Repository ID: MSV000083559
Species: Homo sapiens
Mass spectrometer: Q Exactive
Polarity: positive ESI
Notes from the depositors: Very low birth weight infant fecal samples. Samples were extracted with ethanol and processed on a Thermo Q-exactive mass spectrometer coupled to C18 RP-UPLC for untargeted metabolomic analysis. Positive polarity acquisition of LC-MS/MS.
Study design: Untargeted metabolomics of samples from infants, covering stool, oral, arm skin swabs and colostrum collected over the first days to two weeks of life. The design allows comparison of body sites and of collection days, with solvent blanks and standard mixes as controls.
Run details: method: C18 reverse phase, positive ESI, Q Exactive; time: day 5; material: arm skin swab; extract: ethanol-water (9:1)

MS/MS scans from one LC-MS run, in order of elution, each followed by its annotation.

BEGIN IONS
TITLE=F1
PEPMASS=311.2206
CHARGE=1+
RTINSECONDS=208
67.055 42 C5H7+
81.070 49 C6H9+
85.065 37 C5H9O+
93.070 44 C7H9+
95.086 54 C7H11+
97.101 46 C7H13+
99.044 37 C5H7O2+
107.086 44 C8H11+
109.101 46 C8H13+
121.101 37 C9H13+ (C9H18O4 lost)
125.096 52 C8H13O+ (C10H18O3 lost)
163.112 36 C11H15O+ (C7H16O3 lost)
275.200 100 C18H27O2+ (2 H2O lost)
293.210 88 C18H29O3+ (H2O lost)
END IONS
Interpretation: Ion formula C18H31O4+; adduct and structure open.

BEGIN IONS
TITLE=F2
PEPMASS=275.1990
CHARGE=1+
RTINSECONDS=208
55.055 21 C4H7+
67.055 25 C5H7+
69.070 29 C5H9+
81.070 43 C6H9+ (C12H18O2 lost)
95.086 52 C7H11+ (C11H16O2 lost)
105.070 23 C8H9+ (C10H18O2 lost)
107.085 24 C8H11+ (C10H16O2 lost)
109.101 29 C8H13+ (C10H14O2 lost)
119.086 28 C9H11+ (C9H16O2 lost)
133.101 32 C10H13+ (C8H14O2 lost)
147.117 31 C11H15+ (C7H12O2 lost)
149.096 27 C10H13O+ (C8H14O lost)
211.206 26
275.200 100 C18H27O2+ (precursor)
END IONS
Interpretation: Ion formula C18H27O2+; adduct and structure open. Class: Fatty Acyls.

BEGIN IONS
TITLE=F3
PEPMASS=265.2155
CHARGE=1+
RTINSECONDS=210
57.070 19 C4H9+
67.055 87 C5H7+ (C12H22O2 lost)
71.086 15 C5H11+ (C12H18O2 lost)
81.070 100 C6H9+ (C11H20O2 lost)
89.023 56
93.070 22 C7H9+ (C10H20O2 lost)
95.086 68 C7H11+ (C10H18O2 lost)
107.085 22 C8H11+ (C9H18O2 lost)
109.101 43 C8H13+ (C9H16O2 lost)
121.101 23 C9H13+ (C8H16O2 lost)
123.117 45 C9H15+ (C8H14O2 lost)
135.081 21 C9H11O+ (C8H18O lost)
149.096 16 C10H13O+ (C7H16O lost)
265.216 99 C17H29O2+ (precursor)
END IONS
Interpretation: Ion formula C17H29O2+; adduct and structure open.

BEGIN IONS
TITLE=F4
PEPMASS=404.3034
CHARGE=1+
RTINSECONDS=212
67.055 34 C5H7+
81.070 23 C6H9+
93.070 17 C7H9+
95.086 19 C7H11+
107.086 15 C8H11+
109.101 61 C8H13+
125.096 14 C8H13O+
155.107 18 C9H15O2+
173.118 30 C9H17O3+
229.143 100 C12H21O4+ (C9H21NO2 lost)
230.147 14
269.175 17
277.216 16 C18H29O2+ (C3H13NO4 lost)
351.253 15 C21H35O4+ (2 H2O + NH3 lost)
END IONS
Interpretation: Likely formula C21H38O6 ([M+NH4]+, ion C21H42NO6+).

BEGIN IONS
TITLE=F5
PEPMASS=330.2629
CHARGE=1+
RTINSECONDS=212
71.086 58 C5H11+
81.070 28 C6H9+
83.086 21 C6H11+
93.070 22 C7H9+
95.086 26 C7H11+
97.101 35 C7H13+
99.080 66 C6H11O+
125.096 49 C8H13O+
149.060 100 C9H9O2+ (C9H27NO2 lost)
151.112 38 C10H15O+ (C8H21NO3 lost)
161.133 24 C12H17+ (C6H19NO4 lost)
179.143 24 C12H19O+ (C6H17NO3 lost)
189.112 57 C9H17O4+ (C9H19N lost)
277.216 70 C18H29O2+ (2 H2O + NH3 lost)
END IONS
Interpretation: Likely formula C18H32O4 ([M+NH4]+, ion C18H36NO4+).

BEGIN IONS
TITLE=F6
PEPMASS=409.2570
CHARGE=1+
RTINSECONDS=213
69.070 6 C5H9+
81.070 3 C6H9+
83.086 4 C6H11+
89.060 12
95.086 3 C7H11+
97.101 5 C7H13+
99.044 3 C5H7O2+
109.101 3 C8H13+
111.117 4 C8H15+
133.086 6
195.123 10 C8H19O5+
269.136 7 C12H22NaO5+ (C9H16O lost)
375.310 6
409.257 100 C21H38NaO6+ (precursor)
END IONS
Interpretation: Likely formula C21H38O6 ([M+Na]+, ion C21H38NaO6+). This ion alone may not settle the call.

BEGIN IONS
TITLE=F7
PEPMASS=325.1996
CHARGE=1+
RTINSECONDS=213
71.086 44
81.070 45 C6H9+
95.086 52 C7H11+
99.080 42
109.101 51 C8H13+
123.080 45 C8H11O+
137.096 44 C9H13O+ (C9H16O4 lost)
147.117 40 C11H15+ (C7H14O5 lost)
151.075 85 C9H11O2+ (C9H18O3 lost)
179.107 91 C11H15O2+ (C7H14O3 lost)
193.122 81 C12H17O2+ (C6H12O3 lost)
289.180 70 C18H25O3+ (2 H2O lost)
307.190 44 C18H27O4+ (H2O lost)
325.199 100 C18H29O5+ (precursor)
END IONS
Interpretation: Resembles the [M+H-2H2O]+ spectrum of FA 18:2;O3 (m/z 293.2111); the precursor differs by +O2. (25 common, 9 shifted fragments) Ion formula C18H29O5+. The link is tentative.

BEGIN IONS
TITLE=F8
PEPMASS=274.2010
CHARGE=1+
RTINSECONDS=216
71.086 3
81.070 21 C6H9+ (C8H19NO4 lost)
95.086 22 C7H11+ (C7H17NO4 lost)
97.065 39 C6H9O+ (C8H19NO3 lost)
99.080 4 C6H11O+ (C8H17NO3 lost)
105.070 3
123.080 64 C8H11O+ (C6H17NO3 lost)
124.084 6
141.091 100 C8H13O2+ (C6H15NO2 lost)
142.094 9
151.075 11
169.086 5
239.164 8 C14H23O3+ (H2O + NH3 lost)
257.173 5 C14H25O4+ (NH3 lost)
END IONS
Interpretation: Likely formula C14H24O4 ([M+NH4]+, ion C14H28NO4+).

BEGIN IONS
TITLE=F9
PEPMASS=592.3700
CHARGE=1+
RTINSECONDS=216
55.055 13 C4H7+
83.086 18 C6H11+
97.101 62 C7H13+
107.086 19 C8H11+
125.096 96 C8H13O+
153.091 15 C9H13O2+
171.102 26 C9H15O3+
189.112 82 C9H17O4+
227.128 100 C12H19O4+
228.131 15
245.138 29 C12H21O5+
369.227 36 C20H33O6+
387.238 56 C20H35O7+
415.233 25 C21H35O8+ (C8H19NO3 lost)
END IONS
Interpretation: Likely formula C29H50O11 ([M+NH4]+, ion C29H54NO11+).

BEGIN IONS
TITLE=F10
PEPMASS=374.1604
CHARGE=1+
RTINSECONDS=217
69.070 8 C5H9+
81.070 9 C6H9+
95.086 13 C7H11+
97.101 8 C7H13+
105.034 9 C7H5O+
118.050 9
125.096 8 C8H13O+
147.044 100 C9H7O2+
148.047 11
149.060 78 C9H9O2+
191.070 29 C11H11O3+ (C9H13NO3 lost)
205.123 8 C13H17O2+ (C7H7NO4 lost)
223.133 12 C13H19O3+ (C7H5NO3 lost)
241.143 13
END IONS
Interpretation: Likely formula C20H20O6 ([M+NH4]+, ion C20H24NO6+).

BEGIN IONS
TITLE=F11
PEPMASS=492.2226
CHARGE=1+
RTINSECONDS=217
59.050 37 C3H7O+
89.060 7 C4H9O2+
105.034 26 C7H5O+
117.091 21 C6H13O2+
149.024 20 C8H5O3+
149.060 100 C9H9O2+
150.063 9
163.075 50 C10H11O2+
164.079 5
193.050 2
193.086 20 C11H13O3+
194.089 2
END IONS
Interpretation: Likely formula C25H30O9 ([M+NH4]+, ion C25H34NO9+). Class: Benzene and substituted derivatives.

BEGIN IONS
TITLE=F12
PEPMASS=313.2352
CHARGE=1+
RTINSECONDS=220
57.070 40 C4H9+
67.055 29 C5H7+
71.086 32 C5H11+
81.070 47 C6H9+
93.070 32 C7H9+
95.086 55 C7H11+
99.081 32 C6H11O+
107.086 30 C8H11+
109.101 35 C8H13+
119.086 27 C9H11+ (C9H22O4 lost)
121.101 29 C9H13+ (C9H20O4 lost)
149.060 71 C9H9O2+ (C9H24O2 lost)
277.216 100 C18H29O2+ (2 H2O lost)
295.226 95
END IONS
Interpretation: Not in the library, but it fragments like FA 18:1;O2 offset by -2.0157 = -H2. (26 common, 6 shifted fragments) Likely C18H32O4, observed as [M+H]+. The link is tentative.

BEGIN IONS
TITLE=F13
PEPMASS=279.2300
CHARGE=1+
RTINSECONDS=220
57.070 29 C4H9+
67.055 67 C5H7+
71.086 25 C5H11+
81.070 100 C6H9+ (C12H22O2 lost)
93.070 26 C7H9+ (C11H22O2 lost)
95.086 94 C7H11+ (C11H20O2 lost)
99.081 21 C6H11O+ (C12H20O lost)
107.086 23 C8H11+ (C10H20O2 lost)
109.101 45 C8H13+ (C10H18O2 lost)
113.096 21 C7H13O+ (C11H18O lost)
121.101 25 C9H13+ (C9H18O2 lost)
123.117 25 C9H15+ (C9H16O2 lost)
135.117 21 C10H15+ (C8H16O2 lost)
279.232 83 C18H31O2+ (precursor)
END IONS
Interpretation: Ion formula C18H31O2+; adduct and structure open. Class: Fatty Acyls.

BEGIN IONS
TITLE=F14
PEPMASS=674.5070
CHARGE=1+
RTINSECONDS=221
57.034 8 C3H5O+
59.050 100 C3H7O+
69.070 4 C5H9+
83.086 4
89.060 10 C4H9O2+ (piece *COC(C)CO)
97.101 5 C7H13+
115.075 4
117.091 39 C6H13O2+
125.096 3
133.086 7 C6H13O3+
175.133 13 C9H19O3+
227.128 6 C12H19O4+
233.175 4
447.347 3
END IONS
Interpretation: C33H68O12, seen as [M+NH4]+; assigned to PPG (11), CC(O)COC(C)COC(C)COC(C)COC(C)COC(C)COC(C)COC(C)COC(C)COC(C)COC(C)CO. Class: Organooxygen compounds.
Structure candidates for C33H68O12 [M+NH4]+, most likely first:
  PPG (11), CC(O)COC(C)COC(C)COC(C)COC(C)COC(C)COC(C)COC(C)COC(C)COC(C)COC(C)CO (0.91)
  something else (0.09)

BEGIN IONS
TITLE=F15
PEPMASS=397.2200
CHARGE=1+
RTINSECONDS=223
81.070 15 C6H9+
93.070 11 C7H9+
95.086 16 C7H11+
99.044 16 C5H7O2+
99.081 11 C6H11O+
107.086 13 C8H11+
109.065 10 C7H9O+
109.101 17 C8H13+
119.086 14 C9H11+
125.096 13 C8H13O+
127.112 12 C8H15O+
197.079 15
209.118 12 C12H17O3+ (C9H16O4 lost)
397.219 100 C21H33O7+ (precursor)
END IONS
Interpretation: Precursor ion composition C21H33O7+; no structure assigned.

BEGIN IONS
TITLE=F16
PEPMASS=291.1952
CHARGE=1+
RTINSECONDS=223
57.070 69 C4H9+
67.055 14 C5H7+
81.070 14 C6H9+
85.065 77 C5H9O+
95.049 18 C6H7O+ (C12H20O2 lost)
109.101 20 C8H13+ (C10H14O3 lost)
121.101 16 C9H13+ (C9H14O3 lost)
137.096 22 C9H13O+ (C9H14O2 lost)
163.112 19 C11H15O+ (C7H12O2 lost)
189.127 14 C13H17O+ (C5H10O2 lost)
207.138 35 C13H19O2+ (C5H8O lost)
245.190 21 C17H25O+ (CH2O2 lost)
273.185 31 C18H25O2+ (H2O lost)
291.195 100 C18H27O3+ (precursor)
END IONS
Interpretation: Ion formula C18H27O3+; adduct and structure open.

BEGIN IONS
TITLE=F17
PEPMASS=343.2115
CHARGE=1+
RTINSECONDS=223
67.055 38 C5H7+
71.086 53 C5H11+
81.070 44 C6H9+
93.070 40 C7H9+
95.086 100 C7H11+
97.101 33 C7H13+
99.081 72 C6H11O+
105.034 54 C7H5O+
109.101 97 C8H13+
125.096 59 C8H13O+
137.096 56 C9H13O+
155.107 61 C9H15O2+ (C9H16O4 lost)
163.076 90 C10H11O2+ (C8H20O4 lost)
189.112 66 C9H17O4+ (C9H14O2 lost)
END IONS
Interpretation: Ion formula C18H31O6+; adduct and structure open.

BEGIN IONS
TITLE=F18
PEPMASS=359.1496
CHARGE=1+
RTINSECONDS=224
83.086 4 C6H11+
95.086 4 C7H11+
99.044 4 C5H7O2+
105.034 50 C7H5O+
109.101 6 C8H13+
121.028 74 C7H5O2+
122.032 5
125.096 4 C8H13O+
155.107 5 C9H15O2+
163.075 81 C10H11O2+ (C10H12O4 lost)
164.079 9
179.070 100 C10H11O3+ (C10H12O3 lost)
180.074 11
189.112 5 C9H17O4+ (C11H6O2 lost)
END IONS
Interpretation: Likely formula C20H22O6 ([M+H]+, ion C20H23O6+). Class: Benzene and substituted derivatives.

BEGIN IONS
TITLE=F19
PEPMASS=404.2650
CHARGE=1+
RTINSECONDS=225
57.070 10 C4H9+
95.086 10 C7H11+
97.101 27 C7H13+
107.086 11 C8H11+
123.081 22 C8H11O+
125.096 52 C8H13O+
171.102 15 C9H15O3+
189.112 53 C9H17O4+
201.149 31 C11H21O3+
227.128 18 C12H19O4+ (C8H19NO3 lost)
243.123 11 C12H19O5+ (C8H19NO2 lost)
369.228 100 C20H33O6+ (H2O + NH3 lost)
370.231 25
387.239 24 C20H35O7+ (NH3 lost)
END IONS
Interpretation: Likely formula C20H34O7 ([M+NH4]+, ion C20H38NO7+).

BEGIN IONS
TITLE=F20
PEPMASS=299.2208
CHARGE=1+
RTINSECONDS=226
67.055 13 C5H7+
69.070 12 C5H9+
71.086 24 C5H11+
81.070 15 C6H9+
83.086 12 C6H11+
95.086 20 C7H11+
99.081 18 C6H11O+
105.034 40 C7H5O+ (C10H26O3 lost)
109.101 14 C8H13+ (C9H18O4 lost)
151.112 23 C10H15O+ (C7H16O3 lost)
163.076 36 C10H11O2+ (C7H20O2 lost)
263.201 49 C17H27O2+ (2 H2O lost)
281.211 100 C17H29O3+ (H2O lost)
282.214 22
END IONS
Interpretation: Likely formula C17H30O4 ([M+H]+, ion C17H31O4+).

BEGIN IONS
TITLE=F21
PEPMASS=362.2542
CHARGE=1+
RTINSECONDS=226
57.070 42 C4H9+
95.086 49 C7H11+
119.086 47 C9H11+
123.081 37 C8H11O+
125.096 44 C8H13O+
137.096 100 C9H13O+
139.112 43 C9H15O+
155.107 40 C9H15O2+
165.091 66 C10H13O2+ (C8H23NO4 lost)
183.102 55 C10H15O3+ (C8H21NO3 lost)
187.097 40 C9H15O4+ (C9H21NO2 lost)
189.112 79 C9H17O4+ (C9H19NO2 lost)
201.112 77 C10H17O4+ (C8H19NO2 lost)
201.149 48 C11H21O3+ (C7H15NO3 lost)
END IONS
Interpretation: Likely formula C18H32O6 ([M+NH4]+, ion C18H36NO6+). Class: Fatty Acyls.

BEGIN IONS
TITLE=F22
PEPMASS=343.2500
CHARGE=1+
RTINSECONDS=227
57.070 48 C4H9+
67.055 37 C5H7+
81.070 33 C6H9+
93.070 29 C7H9+
95.086 78 C7H11+
97.101 49 C7H13+
105.034 37 C7H5O+
109.101 100 C8H13+
125.096 60 C8H13O+
127.112 32 C8H15O+
137.096 32 C9H13O+
155.107 57 C9H15O2+ (C10H20O3 lost)
163.076 54 C10H11O2+ (C9H24O3 lost)
189.112 45 C9H17O4+ (C10H18O lost)
END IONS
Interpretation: Ion formula C19H35O5+; adduct and structure open.

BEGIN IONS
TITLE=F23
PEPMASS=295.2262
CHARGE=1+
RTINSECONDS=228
57.071 36 C4H9+
67.055 60 C5H7+
71.086 51 C5H11+
81.070 70 C6H9+
93.070 62 C7H9+
95.086 54 C7H11+
97.101 37 C7H13+ (C11H18O3 lost)
107.086 40 C8H11+ (C10H20O3 lost)
109.101 39 C8H13+ (C10H18O3 lost)
119.086 40 C9H11+ (C9H20O3 lost)
141.128 39 C9H17O+ (C9H14O2 lost)
249.221 45 C17H29O+ (CH2O2 lost)
277.216 100 C18H29O2+ (H2O lost)
295.226 39 C18H31O3+ (precursor)
END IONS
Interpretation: Ion formula C18H31O3+; adduct and structure open.

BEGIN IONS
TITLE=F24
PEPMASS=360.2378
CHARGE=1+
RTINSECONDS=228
57.070 26 C4H9+
95.086 29 C7H11+
105.034 64 C7H5O+
109.101 49 C8H13+
121.029 66 C7H5O2+
125.096 43 C8H13O+
133.101 28 C10H13+
151.112 29 C10H15O+
155.107 27 C9H15O2+
163.076 100 C10H11O2+ (C8H23NO4 lost)
179.070 83 C10H11O3+ (C8H23NO3 lost)
209.154 25 C13H21O2+ (C5H13NO4 lost)
227.128 26 C12H19O4+ (C6H15NO2 lost)
325.201 31 C18H29O5+ (H2O + NH3 lost)
END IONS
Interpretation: Ion formula C18H34NO6+; adduct and structure open.

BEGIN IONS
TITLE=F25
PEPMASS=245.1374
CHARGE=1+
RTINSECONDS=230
55.055 22 C4H7+ (C8H14O5 lost)
57.034 16 C3H5O+ (C9H16O4 lost)
67.055 15 C5H7+ (C7H14O5 lost)
81.070 11 C6H9+ (C6H12O5 lost)
83.086 27 C6H11+ (C6H10O5 lost)
93.070 9 C7H9+ (C5H12O5 lost)
97.101 90 C7H13+ (C5H8O5 lost)
107.086 25 C8H11+ (C4H10O5 lost)
125.096 100 C8H13O+ (C4H8O4 lost)
126.100 9
171.102 20 C9H15O3+ (C3H6O2 lost)
189.112 80 C9H17O4+ (C3H4O lost)
227.128 11 C12H19O4+ (H2O lost)
245.138 64 C12H21O5+ (precursor)
END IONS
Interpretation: Ion formula C12H21O5+; adduct and structure open.

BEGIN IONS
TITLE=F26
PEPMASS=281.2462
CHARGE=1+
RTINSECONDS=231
55.055 39 C4H7+
57.070 46 C4H9+
67.055 31 C5H7+
69.070 100 C5H9+
71.086 33 C5H11+
81.070 73 C6H9+
83.086 95 C6H11+ (C12H22O2 lost)
95.086 74 C7H11+ (C11H22O2 lost)
97.101 87 C7H13+ (C11H20O2 lost)
109.101 45 C8H13+ (C10H20O2 lost)
111.117 34 C8H15+ (C10H18O2 lost)
133.101 36 C10H13+ (C8H20O2 lost)
147.117 30 C11H15+ (C7H18O2 lost)
245.226 30 C18H29+ (2 H2O lost)
END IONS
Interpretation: Ion formula C18H33O2+; adduct and structure open. Class: Fatty Acyls.

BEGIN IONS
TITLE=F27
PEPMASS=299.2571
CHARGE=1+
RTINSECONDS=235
57.070 82 C4H9+
67.055 42 C5H7+
69.070 64 C5H9+
71.086 93 C5H11+
81.070 100 C6H9+
83.086 71 C6H11+
95.086 96 C7H11+
97.101 64 C7H13+
109.101 53 C8H13+ (C10H22O3 lost)
111.117 31 C8H15+ (C10H20O3 lost)
123.117 37 C9H15+ (C9H20O3 lost)
141.127 34 C9H17O+ (C9H18O2 lost)
155.143 34 C10H19O+ (C8H16O2 lost)
245.226 33 C18H29+ (3 H2O lost)
END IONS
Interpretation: Likely formula C18H34O3 ([M+H]+, ion C18H35O3+). Class: Fatty Acyls.
Structure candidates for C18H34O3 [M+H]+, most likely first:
  9-Oxooctadecanoic acid, CCCCCCCCCC(=O)CCCCCCCC(=O)O (0.46)
  10-Oxooctadecanoic acid, CCCCCCCCC(=O)CCCCCCCCC(=O)O (0.05)
  FA 18:1+1O, CCCCCCCCC1OC1CCCCCCCC(=O)O (0.04)
  something else (0.45)

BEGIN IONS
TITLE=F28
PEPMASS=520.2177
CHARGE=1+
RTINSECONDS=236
99.044 5 C5H7O2+
104.107 2
105.034 12 C7H5O+
149.060 100 C9H9O2+
150.063 9
184.073 3
193.086 13 C11H13O3+
293.102 3
337.128 4
END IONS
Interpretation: Likely formula C26H30O10 ([M+NH4]+, ion C26H34NO10+). Class: Benzene and substituted derivatives.
Structure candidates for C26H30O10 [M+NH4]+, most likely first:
  O=C(CCC(=O)OCCOCCOC(=O)c1ccccc1)OCCOCCOC(=O)c1ccccc1 (in silico) (0.23)
  something else (0.77)

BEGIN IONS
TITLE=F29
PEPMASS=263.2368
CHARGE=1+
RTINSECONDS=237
67.055 36 C5H7+ (C13H24O lost)
81.070 68 C6H9+ (C12H22O lost)
93.070 24 C7H9+ (C11H22O lost)
95.086 67 C7H11+ (C11H20O lost)
107.086 18 C8H11+ (C10H20O lost)
109.101 51 C8H13+ (C10H18O lost)
119.086 23 C9H11+ (C9H20O lost)
121.101 31 C9H13+ (C9H18O lost)
123.117 22 C9H15+ (C9H16O lost)
133.101 28 C10H13+ (C8H18O lost)
135.117 21 C10H15+ (C8H16O lost)
147.117 23 C11H15+ (C7H16O lost)
245.226 71 C18H29+ (H2O lost)
263.237 100 C18H31O+ (precursor)
END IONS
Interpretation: Ion formula C18H31O+; adduct and structure open. Class: Fatty Acyls.

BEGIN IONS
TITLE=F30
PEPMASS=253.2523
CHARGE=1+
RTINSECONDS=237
57.070 78 C4H9+ (C13H24O lost)
67.055 33 C5H7+ (C12H26O lost)
69.070 53 C5H9+ (C12H24O lost)
71.086 100 C5H11+ (C12H22O lost)
81.070 76 C6H9+ (C11H24O lost)
83.086 41 C6H11+ (C11H22O lost)
85.101 34 C6H13+ (C11H20O lost)
95.086 88 C7H11+ (C10H22O lost)
97.101 40 C7H13+ (C10H20O lost)
99.080 35 C6H11O+ (C11H22 lost)
109.101 47 C8H13+ (C9H20O lost)
123.117 38 C9H15+ (C8H18O lost)
137.096 37
217.196 31
END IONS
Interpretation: Ion formula C17H33O+; adduct and structure open.

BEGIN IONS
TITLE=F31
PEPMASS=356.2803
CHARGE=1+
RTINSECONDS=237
67.055 32 C5H7+
69.070 23 C5H9+
81.070 53 C6H9+
83.086 23 C6H11+
93.070 26 C7H9+
95.086 53 C7H11+
109.101 38 C8H13+
121.101 31 C9H13+
128.143 51 C8H18N+
135.117 25 C10H15+
140.107 30 C8H14NO+
142.159 45 C9H20N+
296.258 55 C18H34NO2+ (C2H4O2 lost)
356.280 100 C20H38NO4+ (precursor)
END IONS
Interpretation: Tentative composition C20H38NO4+.

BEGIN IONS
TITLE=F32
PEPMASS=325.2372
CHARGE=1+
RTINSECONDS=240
57.070 28 C4H9+
67.055 56 C5H7+
69.070 34 C5H9+
81.070 100 C6H9+
83.086 31 C6H11+
93.070 36 C7H9+
95.086 98 C7H11+
107.085 40 C8H11+
109.101 66 C8H13+
121.101 40 C9H13+
123.081 47 C8H11O+
209.117 43 C12H17O3+ (C7H16O lost)
237.112 34
307.226 28 C19H31O3+ (H2O lost)
END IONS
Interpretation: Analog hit: 8-hydroxy-8-(3-octyloxiran-2-yl)octanoic acid | CCCCCCCCC1OC1C(O)CCCCCCC(=O)O | [M+H-2H2O]+ | delta +46.0055 | +CH2O2. (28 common, 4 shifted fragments) That gives C19H33O4+. The link is tentative.

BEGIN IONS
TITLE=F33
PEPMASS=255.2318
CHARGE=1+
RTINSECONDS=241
57.070 100 C4H9+ (C12H22O2 lost)
69.070 91 C5H9+ (C11H22O2 lost)
71.086 79 C5H11+ (C11H20O2 lost)
81.070 71 C6H9+ (C10H22O2 lost)
83.086 92 C6H11+ (C10H20O2 lost)
95.086 60 C7H11+ (C9H20O2 lost)
97.065 39 C6H9O+ (C10H22O lost)
97.101 71 C7H13+ (C9H18O2 lost)
107.086 47 C8H11+ (C8H20O2 lost)
109.101 41 C8H13+ (C8H18O2 lost)
121.101 59 C9H13+ (C7H18O2 lost)
135.117 61 C10H15+ (C6H16O2 lost)
149.133 53
219.211 74 C16H27+ (2 H2O lost)
END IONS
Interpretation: Ion formula C16H31O2+; adduct and structure open. Class: Fatty Acyls.
